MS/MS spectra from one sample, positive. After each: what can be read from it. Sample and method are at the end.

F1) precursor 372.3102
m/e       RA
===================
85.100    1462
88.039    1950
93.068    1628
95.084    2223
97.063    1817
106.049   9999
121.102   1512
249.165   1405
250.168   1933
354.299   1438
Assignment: The ion is C21H42NO4+. Likely class: Carboxylic acids and derivatives. Estimated probability 1.00. Retention 355 s.
Annotated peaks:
  85.100: C6H13+
  88.039: C3H6NO2+
  95.084: C7H11+
  97.063: C6H9O+
  106.049: C3H8NO3+
  354.299: C21H40NO3+ loss of H2O

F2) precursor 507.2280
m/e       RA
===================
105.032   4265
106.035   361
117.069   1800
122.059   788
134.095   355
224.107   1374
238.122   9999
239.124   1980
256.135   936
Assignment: Putatively Asperphenamate (C32H30N2O4, [M+H]+): O=C(NC(COC(=O)C(Cc1ccccc1)NC(=O)c1ccccc1)Cc1ccccc1)c1ccccc1. Retention 297 s.
Annotated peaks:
  105.032: C7H5O+ benzoyl
  117.069: C9H9+
  122.059: C7H8NO+
  134.095: C9H12N+
  238.122: C16H16NO+

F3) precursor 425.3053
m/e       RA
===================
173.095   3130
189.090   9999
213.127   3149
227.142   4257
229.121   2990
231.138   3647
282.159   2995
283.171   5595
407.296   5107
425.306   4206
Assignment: The ion is C28H41O3+. Estimated probability 0.99. Retention 359 s.
Annotated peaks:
  173.095: C12H13O+
  189.090: C12H13O2+
  213.127: C15H17O+
  227.142: C16H19O+
  229.121: C15H17O2+
  282.159: C19H22O2+•
  425.306: C28H41O3+ precursor

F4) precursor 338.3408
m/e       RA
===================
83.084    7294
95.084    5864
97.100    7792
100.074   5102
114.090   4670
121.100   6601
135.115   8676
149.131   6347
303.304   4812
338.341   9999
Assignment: The ion is C22H44NO+. Likely class: Fatty Acyls. Estimated probability 1.00. Retention 408 s.
Annotated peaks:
  83.084: C6H11+
  95.084: C7H11+
  97.100: C7H13+
  100.074: C5H10NO+
  114.090: C6H12NO+
  121.100: C9H13+
  135.115: C10H15+
  149.131: C11H17+
  303.304: C22H39+ loss of H2O + NH3
  338.341: C22H44NO+ precursor

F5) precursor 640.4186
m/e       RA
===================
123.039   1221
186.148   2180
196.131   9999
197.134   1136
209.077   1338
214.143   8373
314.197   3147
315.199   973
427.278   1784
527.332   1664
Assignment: Formula C33H57N3O9, ion [M+H]+. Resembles Enniatin B (CC(C)C1OC(=O)C(C(C)C)N(C)C(=O)C(C(C)C)OC(=O)C(C(C)C)N(C)C(=O)C(C(C)C)OC(=O)C(C(C)C)N(C)C1=O) but not peak for peak; possibly an isomer. Retention 335 s.
Annotated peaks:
  186.148: C10H20NO2+
  196.131: C11H18NO2+
  214.143: C11H20NO3+
  314.197: C19H26N2O2+•
  427.278: C22H39N2O6+

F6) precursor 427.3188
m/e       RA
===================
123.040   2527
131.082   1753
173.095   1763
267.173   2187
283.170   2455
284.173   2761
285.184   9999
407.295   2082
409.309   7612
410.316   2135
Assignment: The ion is C28H43O3+. Estimated probability 1.00. Retention 356 s.
Annotated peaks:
  173.095: C12H13O+
  267.173: C19H23O+
  284.173: C19H24O2+•
  285.184: C19H25O2+
  409.309: C28H41O2+ loss of H2O

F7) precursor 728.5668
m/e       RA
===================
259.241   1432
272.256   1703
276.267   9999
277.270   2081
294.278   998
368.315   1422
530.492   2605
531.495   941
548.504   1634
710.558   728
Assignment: Lipid HexCer 35:2;O3 (C41H77NO9, [M+H]+); chains and positions are not fixed. Estimated probability 0.96. Retention 428 s.
Annotated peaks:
  259.241: C19H31+
  272.256: C16H34NO2+
  276.267: C19H34N+
  294.278: C19H36NO+
  368.315: C22H42NO3+
  530.492: C35H64NO2+

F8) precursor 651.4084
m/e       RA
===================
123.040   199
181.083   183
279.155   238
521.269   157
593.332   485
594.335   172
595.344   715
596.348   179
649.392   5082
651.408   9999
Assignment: Unknown. Retention 400 s.

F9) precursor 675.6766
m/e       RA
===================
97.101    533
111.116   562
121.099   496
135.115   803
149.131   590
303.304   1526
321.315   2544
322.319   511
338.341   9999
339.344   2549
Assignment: The ion is C44H87N2O2+. Likely class: Fatty Acyls. Estimated probability 0.99. Retention 410 s.
Annotated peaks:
  97.101: C7H13+
  111.116: C8H15+
  121.099: C9H13+
  135.115: C10H15+
  149.131: C11H17+
  303.304: C22H39+
  321.315: C22H41O+
  338.341: C22H44NO+

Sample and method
Sample origin: Pseudonectria foliicola
Acquired on: impact HD
Preparation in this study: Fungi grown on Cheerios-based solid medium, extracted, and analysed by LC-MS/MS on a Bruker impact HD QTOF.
Sample metadata: material: fungal culture extract; medium: Cheerios-based medium
Study: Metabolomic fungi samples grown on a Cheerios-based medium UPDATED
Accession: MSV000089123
